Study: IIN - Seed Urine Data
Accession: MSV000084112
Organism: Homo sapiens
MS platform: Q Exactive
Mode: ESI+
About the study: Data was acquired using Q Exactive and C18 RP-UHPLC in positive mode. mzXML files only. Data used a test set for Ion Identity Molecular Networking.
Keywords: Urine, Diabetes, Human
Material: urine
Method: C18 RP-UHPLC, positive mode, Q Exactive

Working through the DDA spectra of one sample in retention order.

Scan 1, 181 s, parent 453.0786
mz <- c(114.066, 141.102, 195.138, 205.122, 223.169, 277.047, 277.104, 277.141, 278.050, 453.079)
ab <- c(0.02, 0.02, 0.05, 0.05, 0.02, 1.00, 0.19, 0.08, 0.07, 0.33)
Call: Likely formula C21H18O10 ([M+Na]+, ion C21H18NaO10+).
Structure candidates for C21H18O10 [M+Na]+, most likely first: O=C(O)C1OC(Oc2cc(O)c3c(=O)cc(-c4ccccc4)oc3c2)C(O)C(O)C1O: 7%; daidzein-7-o-glucuronide, O=C(O)C1OC(Oc2ccc3c(=O)c(-c4ccc(O)cc4)coc3c2)C(O)C(O)C1O: 4%; none of these: 89%
Peak formulas, by exact mass: 277.047 C15H10NaO4+; 453.079 C21H18NaO10+ precursor

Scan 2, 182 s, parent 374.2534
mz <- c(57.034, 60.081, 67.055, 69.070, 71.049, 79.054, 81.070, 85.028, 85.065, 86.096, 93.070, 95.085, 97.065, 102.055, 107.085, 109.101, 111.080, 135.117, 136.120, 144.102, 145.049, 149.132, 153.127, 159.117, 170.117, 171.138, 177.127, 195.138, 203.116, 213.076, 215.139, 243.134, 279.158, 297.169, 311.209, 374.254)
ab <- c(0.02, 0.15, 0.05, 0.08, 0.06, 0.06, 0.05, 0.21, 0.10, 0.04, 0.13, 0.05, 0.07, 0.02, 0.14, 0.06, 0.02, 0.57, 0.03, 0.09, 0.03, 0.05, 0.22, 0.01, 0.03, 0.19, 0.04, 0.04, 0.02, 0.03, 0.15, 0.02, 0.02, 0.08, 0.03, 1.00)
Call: Likely formula C19H35NO6 ([M+H]+, ion C19H36NO6+). Class: Fatty Acyls.
Peak formulas, by exact mass: 57.034 C3H5O+; 60.081 C3H10N+; 67.055 C5H7+; 69.070 C5H9+; 71.049 C4H7O+; 79.054 C6H7+; 81.070 C6H9+; 85.028 C4H5O2+; 85.065 C5H9O+; 86.096 C5H12N+; 93.070 C7H9+; 95.085 C7H11+; 97.065 C6H9O+; 107.085 C8H11+; 109.101 C8H13+; 135.117 C10H15+; 144.102 C7H14NO2+; 145.049 C6H9O4+; 149.132 C11H17+; 153.127 C10H17O+; 170.117 C9H16NO2+; 171.138 C10H19O2+; 177.127 C12H17O+; 195.138 C12H19O2+; 279.158 C16H23O4+ (loss of C3H13NO2); 297.169 C16H25O5+ (loss of C3H11NO); 374.254 C19H36NO6+ precursor

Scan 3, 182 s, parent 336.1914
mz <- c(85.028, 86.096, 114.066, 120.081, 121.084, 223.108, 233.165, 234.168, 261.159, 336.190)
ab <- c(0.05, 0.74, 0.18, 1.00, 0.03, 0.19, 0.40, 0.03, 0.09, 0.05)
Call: Likely formula C17H25N3O4 ([M+H]+, ion C17H26N3O4+). Class: Polypeptides.
Structure candidates for C17H25N3O4 [M+H]+, most likely first: Ile-Phe-Gly, CCC(C)C(N)C(=O)NC(Cc1ccccc1)C(=O)NCC(=O)O: 48%; none of these: 52%
Peak formulas, by exact mass: 85.028 C4H5O2+; 86.096 C5H12N+; 114.066 C4H8N3O+; 120.081 C8H10N+; 223.108 C11H15N2O3+; 233.165 C14H21N2O+; 261.159 C15H21N2O2+ (loss of C2H5NO2); 336.190 C17H26N3O4+ precursor

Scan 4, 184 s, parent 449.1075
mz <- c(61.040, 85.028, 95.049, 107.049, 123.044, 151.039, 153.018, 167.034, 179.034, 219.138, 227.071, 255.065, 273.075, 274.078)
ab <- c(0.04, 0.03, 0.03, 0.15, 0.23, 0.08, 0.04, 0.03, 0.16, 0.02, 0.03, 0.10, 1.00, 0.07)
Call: Ion formula C21H21O11+; adduct and structure open.
Peak formulas, by exact mass: 107.049 C7H7O+; 123.044 C7H7O2+; 151.039 C8H7O3+; 179.034 C9H7O4+; 255.065 C15H11O4+; 273.075 C15H13O5+

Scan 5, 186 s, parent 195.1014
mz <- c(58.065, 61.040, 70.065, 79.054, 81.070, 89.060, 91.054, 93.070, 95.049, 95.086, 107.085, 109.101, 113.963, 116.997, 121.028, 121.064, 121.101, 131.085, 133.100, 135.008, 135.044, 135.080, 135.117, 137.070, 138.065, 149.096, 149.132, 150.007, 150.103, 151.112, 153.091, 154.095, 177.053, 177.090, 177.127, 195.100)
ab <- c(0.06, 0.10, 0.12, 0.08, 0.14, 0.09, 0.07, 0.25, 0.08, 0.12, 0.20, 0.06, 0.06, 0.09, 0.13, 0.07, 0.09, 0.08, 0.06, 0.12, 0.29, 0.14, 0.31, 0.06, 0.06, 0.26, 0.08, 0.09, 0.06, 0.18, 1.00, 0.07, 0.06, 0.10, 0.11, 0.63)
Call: No annotation.

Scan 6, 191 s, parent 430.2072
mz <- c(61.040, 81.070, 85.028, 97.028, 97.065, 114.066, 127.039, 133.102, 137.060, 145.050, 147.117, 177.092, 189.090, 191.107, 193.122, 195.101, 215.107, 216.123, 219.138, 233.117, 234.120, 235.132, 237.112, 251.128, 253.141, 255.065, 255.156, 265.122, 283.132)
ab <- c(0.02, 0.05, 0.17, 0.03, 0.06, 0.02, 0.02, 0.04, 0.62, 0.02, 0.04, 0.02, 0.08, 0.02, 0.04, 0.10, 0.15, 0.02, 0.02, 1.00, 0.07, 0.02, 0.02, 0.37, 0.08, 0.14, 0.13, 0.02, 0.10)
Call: Likely formula C20H28O9 ([M+NH4]+, ion C20H32NO9+).
Peak formulas, by exact mass: 81.070 C6H9+; 85.028 C4H5O2+; 97.065 C6H9O+; 133.102 C10H13+; 137.060 C8H9O2+; 147.117 C11H15+; 189.090 C12H13O2+; 193.122 C12H17O2+; 195.101 C11H15O3+; 215.107 C14H15O2+; 233.117 C14H17O3+; 251.128 C14H19O4+; 283.132 C18H19O3+

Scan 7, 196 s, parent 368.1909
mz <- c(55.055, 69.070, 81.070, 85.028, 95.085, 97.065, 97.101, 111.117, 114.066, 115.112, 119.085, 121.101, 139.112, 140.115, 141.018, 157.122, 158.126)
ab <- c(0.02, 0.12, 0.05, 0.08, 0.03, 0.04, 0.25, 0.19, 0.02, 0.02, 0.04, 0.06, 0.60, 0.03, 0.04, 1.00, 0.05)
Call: Likely formula C15H26O9 ([M+NH4]+, ion C15H30NO9+).
Peak formulas, by exact mass: 69.070 C5H9+; 81.070 C6H9+; 85.028 C4H5O2+; 97.101 C7H13+; 111.117 C8H15+; 119.085 C9H11+; 121.101 C9H13+; 139.112 C9H15O+; 157.122 C9H17O2+

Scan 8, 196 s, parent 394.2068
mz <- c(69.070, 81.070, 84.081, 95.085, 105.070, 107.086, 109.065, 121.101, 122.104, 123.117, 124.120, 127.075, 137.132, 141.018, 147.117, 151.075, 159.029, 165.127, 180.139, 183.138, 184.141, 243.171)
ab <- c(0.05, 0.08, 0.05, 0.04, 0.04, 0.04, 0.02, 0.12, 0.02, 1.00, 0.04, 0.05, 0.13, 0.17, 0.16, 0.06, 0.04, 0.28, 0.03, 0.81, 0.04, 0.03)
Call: Likely formula C17H28O9 ([M+NH4]+, ion C17H32NO9+).
Peak formulas, by exact mass: 69.070 C5H9+; 81.070 C6H9+; 95.085 C7H11+; 121.101 C9H13+; 123.117 C9H15+; 127.075 C7H11O2+; 137.132 C10H17+; 141.018 C6H5O4+; 147.117 C11H15+; 151.075 C9H11O2+; 165.127 C11H17O+; 183.138 C11H19O2+

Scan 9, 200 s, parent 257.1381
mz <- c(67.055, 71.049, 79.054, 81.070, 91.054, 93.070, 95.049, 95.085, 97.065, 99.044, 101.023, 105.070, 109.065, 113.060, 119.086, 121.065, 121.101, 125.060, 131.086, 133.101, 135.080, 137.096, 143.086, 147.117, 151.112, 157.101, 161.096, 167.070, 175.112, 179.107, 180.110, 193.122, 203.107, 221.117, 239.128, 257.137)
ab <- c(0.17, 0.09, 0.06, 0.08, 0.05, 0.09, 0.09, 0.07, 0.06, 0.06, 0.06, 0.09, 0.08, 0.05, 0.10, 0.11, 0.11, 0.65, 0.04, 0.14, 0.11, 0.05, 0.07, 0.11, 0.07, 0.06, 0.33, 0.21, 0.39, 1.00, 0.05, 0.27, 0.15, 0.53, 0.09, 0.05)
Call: Ion formula C13H21O5+; adduct and structure open.
Peak formulas, by exact mass: 67.055 C5H7+; 71.049 C4H7O+; 79.054 C6H7+; 81.070 C6H9+; 91.054 C7H7+; 93.070 C7H9+; 95.049 C6H7O+; 95.085 C7H11+; 97.065 C6H9O+; 99.044 C5H7O2+; 101.023 C4H5O3+; 105.070 C8H9+; 109.065 C7H9O+; 113.060 C6H9O2+; 119.086 C9H11+; 121.065 C8H9O+; 121.101 C9H13+; 125.060 C7H9O2+; 131.086 C10H11+; 133.101 C10H13+; 135.080 C9H11O+; 137.096 C9H13O+; 143.086 C11H11+; 147.117 C11H15+; 151.112 C10H15O+; 157.101 C12H13+; 161.096 C11H13O+ (loss of C2H8O4); 167.070 C9H11O3+ (loss of C4H10O2); 175.112 C12H15O+ (loss of CH6O4); 179.107 C11H15O2+ (loss of C2H6O3); 193.122 C12H17O2+ (loss of CH2O2 + H2O); 203.107 C13H15O2+ (loss of 3 H2O); 221.117 C13H17O3+ (loss of 2 H2O); 239.128 C13H19O4+ (loss of H2O); 257.137 C13H21O5+ precursor

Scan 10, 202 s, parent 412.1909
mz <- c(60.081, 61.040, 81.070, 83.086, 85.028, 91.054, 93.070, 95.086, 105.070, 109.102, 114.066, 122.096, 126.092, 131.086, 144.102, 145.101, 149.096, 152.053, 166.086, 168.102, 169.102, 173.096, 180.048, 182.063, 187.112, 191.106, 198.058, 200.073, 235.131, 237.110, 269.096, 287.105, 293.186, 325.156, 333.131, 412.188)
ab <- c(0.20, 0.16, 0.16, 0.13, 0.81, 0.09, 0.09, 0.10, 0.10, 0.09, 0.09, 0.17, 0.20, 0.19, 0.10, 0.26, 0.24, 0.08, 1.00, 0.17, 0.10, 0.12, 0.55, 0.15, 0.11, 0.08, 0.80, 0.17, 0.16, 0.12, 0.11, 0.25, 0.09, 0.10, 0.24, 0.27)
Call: Ion formula C19H30N3O5S+; adduct and structure open.
Peak formulas, by exact mass: 60.081 C3H10N+; 81.070 C6H9+; 83.086 C6H11+; 85.028 C4H5O2+; 91.054 C7H7+; 93.070 C7H9+; 95.086 C7H11+; 105.070 C8H9+; 109.102 C8H13+; 114.066 C4H8N3O+; 122.096 C8H12N+; 126.092 C7H12NO+; 131.086 C10H11+; 144.102 C7H14NO2+; 145.101 C11H13+; 149.096 C10H13O+; 152.053 C8H10NS+; 166.086 C9H12NO2+; 168.102 C9H14NO2+; 169.102 C13H13+; 173.096 C12H13O+; 180.048 C9H10NOS+; 182.063 C9H12NOS+; 187.112 C13H15O+; 191.106 C12H15O2+; 198.058 C9H12NO2S+; 200.073 C9H14NO2S+; 235.131 C12H17N3O2+•; 237.110 C11H15N3O3+•; 269.096 C12H17N2O3S+; 287.105 C12H19N2O4S+; 293.186 C16H25N2O3+; 325.156 C16H25N2O3S+ (loss of C3H5NO2); 412.188 C19H30N3O5S+ precursor

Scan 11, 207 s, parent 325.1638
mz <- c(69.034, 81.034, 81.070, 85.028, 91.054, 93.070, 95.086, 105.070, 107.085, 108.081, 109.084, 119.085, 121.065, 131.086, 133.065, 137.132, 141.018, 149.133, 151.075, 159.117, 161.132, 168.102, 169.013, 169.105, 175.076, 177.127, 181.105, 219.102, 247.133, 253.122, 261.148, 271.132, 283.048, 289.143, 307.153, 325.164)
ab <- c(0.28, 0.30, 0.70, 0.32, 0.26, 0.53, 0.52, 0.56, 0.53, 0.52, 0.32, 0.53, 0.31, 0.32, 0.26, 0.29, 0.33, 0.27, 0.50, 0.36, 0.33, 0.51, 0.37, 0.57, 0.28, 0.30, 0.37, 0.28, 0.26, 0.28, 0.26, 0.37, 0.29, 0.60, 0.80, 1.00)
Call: Ion formula probably C17H25O6+.
Peak formulas, by exact mass: 69.034 C4H5O+; 81.034 C5H5O+; 81.070 C6H9+; 85.028 C4H5O2+; 91.054 C7H7+; 93.070 C7H9+; 95.086 C7H11+; 105.070 C8H9+; 107.085 C8H11+; 119.085 C9H11+; 121.065 C8H9O+; 131.086 C10H11+; 133.065 C9H9O+; 137.132 C10H17+; 141.018 C6H5O4+; 149.133 C11H17+; 151.075 C9H11O2+; 159.117 C12H15+; 161.132 C12H17+; 169.013 C7H5O5+; 175.076 C11H11O2+; 177.127 C12H17O+; 219.102 C13H15O3+; 247.133 C15H19O3+ (loss of C2H6O3); 253.122 C17H17O2+ (loss of H8O4); 261.148 C16H21O3+ (loss of CH2O2 + H2O); 271.132 C17H19O3+ (loss of 3 H2O); 289.143 C17H21O4+ (loss of 2 H2O); 307.153 C17H23O5+ (loss of H2O); 325.164 C17H25O6+ precursor

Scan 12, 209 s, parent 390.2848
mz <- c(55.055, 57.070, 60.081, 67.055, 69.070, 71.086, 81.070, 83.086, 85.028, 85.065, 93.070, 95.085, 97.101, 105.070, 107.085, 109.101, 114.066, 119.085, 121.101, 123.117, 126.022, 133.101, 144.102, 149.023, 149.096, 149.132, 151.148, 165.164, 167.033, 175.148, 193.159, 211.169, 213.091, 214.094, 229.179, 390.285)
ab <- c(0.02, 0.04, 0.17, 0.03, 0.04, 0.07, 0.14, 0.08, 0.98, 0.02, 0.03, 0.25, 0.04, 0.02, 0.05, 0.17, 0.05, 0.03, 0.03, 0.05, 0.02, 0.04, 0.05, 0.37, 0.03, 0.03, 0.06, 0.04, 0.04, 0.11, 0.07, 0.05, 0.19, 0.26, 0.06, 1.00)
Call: CAR 13:0;O2, C20H39NO6, [M+H]+; acylcarnitine by its class-specific fragments. Only the carbons, unsaturation and extra oxygens of the chain are known.
Peak formulas, by exact mass: 60.081 C3H10N+; 69.070 C5H9+; 71.086 C5H11+; 81.070 C6H9+; 83.086 C6H11+; 85.028 C4H5O2+; 95.085 C7H11+; 107.085 C8H11+; 109.101 C8H13+; 123.117 C9H15+; 144.102 C7H14NO2+; 149.023 C8H5O3+; 151.148 C11H19+; 165.164 C12H21+; 167.033 C8H7O4+; 175.148 C13H19+; 193.159 C13H21O+; 211.169 C13H23O2+; 229.179 C13H25O3+; 390.285 C20H40NO6+ precursor

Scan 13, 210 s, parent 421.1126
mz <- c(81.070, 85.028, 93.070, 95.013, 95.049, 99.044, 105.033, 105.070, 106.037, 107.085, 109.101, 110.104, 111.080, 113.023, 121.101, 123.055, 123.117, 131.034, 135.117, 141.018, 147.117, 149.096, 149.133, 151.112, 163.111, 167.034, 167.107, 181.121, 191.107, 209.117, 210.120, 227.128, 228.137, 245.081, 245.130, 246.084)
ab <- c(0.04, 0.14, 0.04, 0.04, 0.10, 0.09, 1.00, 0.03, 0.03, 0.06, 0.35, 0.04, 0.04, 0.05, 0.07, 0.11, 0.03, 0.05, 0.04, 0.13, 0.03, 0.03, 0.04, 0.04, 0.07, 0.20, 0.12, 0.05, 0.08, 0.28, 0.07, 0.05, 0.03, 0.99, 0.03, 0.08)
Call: Likely formula C20H20O10 ([M+H]+, ion C20H21O10+). Class: Organooxygen compounds.
Peak formulas, by exact mass: 85.028 C4H5O2+; 95.049 C6H7O+; 99.044 C5H7O2+; 105.033 C7H5O+; 107.085 C8H11+; 109.101 C8H13+; 111.080 C7H11O+; 113.023 C5H5O3+; 121.101 C9H13+; 131.034 C5H7O4+; 135.117 C10H15+; 141.018 C6H5O4+; 163.111 C11H15O+; 167.034 C8H7O4+; 167.107 C10H15O2+; 191.107 C12H15O2+; 209.117 C12H17O3+; 245.081 C14H13O4+

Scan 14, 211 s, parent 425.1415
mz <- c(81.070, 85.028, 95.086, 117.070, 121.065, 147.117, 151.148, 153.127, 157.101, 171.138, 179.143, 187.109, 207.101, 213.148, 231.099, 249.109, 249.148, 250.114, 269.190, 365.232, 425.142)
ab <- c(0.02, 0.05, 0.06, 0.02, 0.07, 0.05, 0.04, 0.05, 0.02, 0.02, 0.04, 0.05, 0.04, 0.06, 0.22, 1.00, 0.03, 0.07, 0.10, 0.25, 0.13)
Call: Likely formula C18H26O10 ([M+Na]+, ion C18H26NaO10+).
Peak formulas, by exact mass: 85.028 C4H5O2+; 95.086 C7H11+; 121.065 C8H9O+; 147.117 C11H15+; 153.127 C10H17O+; 179.143 C12H19O+; 187.109 C11H16NaO+; 213.148 C12H21O3+; 231.099 C12H16NaO3+; 249.109 C12H18NaO4+; 425.142 C18H26NaO10+ precursor

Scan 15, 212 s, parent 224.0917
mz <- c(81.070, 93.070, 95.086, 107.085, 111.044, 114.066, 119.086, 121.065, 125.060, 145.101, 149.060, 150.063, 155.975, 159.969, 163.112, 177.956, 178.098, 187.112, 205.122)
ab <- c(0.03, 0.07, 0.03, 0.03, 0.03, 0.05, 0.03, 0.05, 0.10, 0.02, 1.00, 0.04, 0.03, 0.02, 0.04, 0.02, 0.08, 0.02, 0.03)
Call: Ion formula C11H14NO4+; adduct and structure open.
Peak formulas, by exact mass: 93.070 C7H9+; 121.065 C8H9O+; 125.060 C7H9O2+ (loss of C4H5NO2); 149.060 C9H9O2+ (loss of C2H5NO2)

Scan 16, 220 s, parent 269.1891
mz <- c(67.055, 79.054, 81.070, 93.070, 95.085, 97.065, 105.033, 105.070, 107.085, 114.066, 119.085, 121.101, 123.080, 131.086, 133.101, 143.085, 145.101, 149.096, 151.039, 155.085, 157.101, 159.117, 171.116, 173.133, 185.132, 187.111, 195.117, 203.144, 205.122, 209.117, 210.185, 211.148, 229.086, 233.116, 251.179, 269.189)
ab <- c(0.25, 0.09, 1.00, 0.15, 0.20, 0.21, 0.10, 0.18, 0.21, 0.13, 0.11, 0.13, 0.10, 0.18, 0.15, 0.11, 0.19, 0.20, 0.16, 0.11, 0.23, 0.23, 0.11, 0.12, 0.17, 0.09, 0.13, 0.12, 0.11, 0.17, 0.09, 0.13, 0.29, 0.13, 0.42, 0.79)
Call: Ion formula C19H25O+; adduct and structure open. May be an in-source fragment.
Peak formulas, by exact mass: 67.055 C5H7+; 79.054 C6H7+; 81.070 C6H9+; 93.070 C7H9+; 95.085 C7H11+; 97.065 C6H9O+; 105.033 C7H5O+; 105.070 C8H9+; 107.085 C8H11+; 119.085 C9H11+; 121.101 C9H13+; 123.080 C8H11O+; 131.086 C10H11+; 133.101 C10H13+; 143.085 C11H11+; 145.101 C11H13+; 149.096 C10H13O+; 155.085 C12H11+; 157.101 C12H13+; 159.117 C12H15+; 171.116 C13H15+ (loss of C6H10O); 173.133 C13H17+ (loss of C6H8O); 185.132 C14H17+ (loss of C5H8O); 187.111 C13H15O+ (loss of C6H10); 195.117 C15H15+ (loss of C4H10O); 203.144 C14H19O+ (loss of C5H6); 211.148 C16H19+ (loss of C3H6O); 251.179 C19H23+ (loss of H2O); 269.189 C19H25O+ precursor

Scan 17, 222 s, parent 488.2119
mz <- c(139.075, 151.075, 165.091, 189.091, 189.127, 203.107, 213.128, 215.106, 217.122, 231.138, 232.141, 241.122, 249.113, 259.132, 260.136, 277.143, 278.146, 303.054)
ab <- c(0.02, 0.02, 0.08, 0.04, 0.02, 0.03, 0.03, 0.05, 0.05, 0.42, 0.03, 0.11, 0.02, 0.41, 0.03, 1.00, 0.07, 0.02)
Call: Likely formula C22H30O11 ([M+NH4]+, ion C22H34NO11+).
Peak formulas, by exact mass: 165.091 C10H13O2+; 189.091 C12H13O2+; 215.106 C14H15O2+; 217.122 C14H17O2+; 231.138 C15H19O2+; 241.122 C16H17O2+; 259.132 C16H19O3+; 277.143 C16H21O4+

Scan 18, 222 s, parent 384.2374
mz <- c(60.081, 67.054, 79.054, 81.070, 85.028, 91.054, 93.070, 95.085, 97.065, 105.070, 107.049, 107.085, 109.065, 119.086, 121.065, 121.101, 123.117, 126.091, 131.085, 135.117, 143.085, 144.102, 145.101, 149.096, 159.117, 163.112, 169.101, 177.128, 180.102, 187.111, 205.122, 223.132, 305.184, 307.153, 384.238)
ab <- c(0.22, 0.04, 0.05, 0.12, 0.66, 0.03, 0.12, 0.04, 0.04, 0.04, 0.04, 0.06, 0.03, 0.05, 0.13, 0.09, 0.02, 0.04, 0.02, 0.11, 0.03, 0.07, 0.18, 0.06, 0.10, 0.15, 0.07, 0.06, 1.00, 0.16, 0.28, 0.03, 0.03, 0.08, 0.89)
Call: Level 3: CAR 13:3;O2 | C20H33NO6 | [M+H]+.
Peak formulas, by exact mass: 60.081 C3H10N+; 79.054 C6H7+; 81.070 C6H9+; 85.028 C4H5O2+; 93.070 C7H9+; 95.085 C7H11+; 97.065 C6H9O+; 107.049 C7H7O+; 107.085 C8H11+; 119.086 C9H11+; 121.065 C8H9O+; 121.101 C9H13+; 126.091 C7H12NO+; 135.117 C10H15+; 144.102 C7H14NO2+; 145.101 C11H13+; 149.096 C10H13O+; 159.117 C12H15+; 163.112 C11H15O+; 169.101 C13H13+; 177.128 C12H17O+; 180.102 C10H14NO2+; 187.111 C13H15O+; 205.122 C13H17O2+; 307.153 C17H23O5+ (loss of C3H11NO); 384.238 C20H34NO6+ precursor
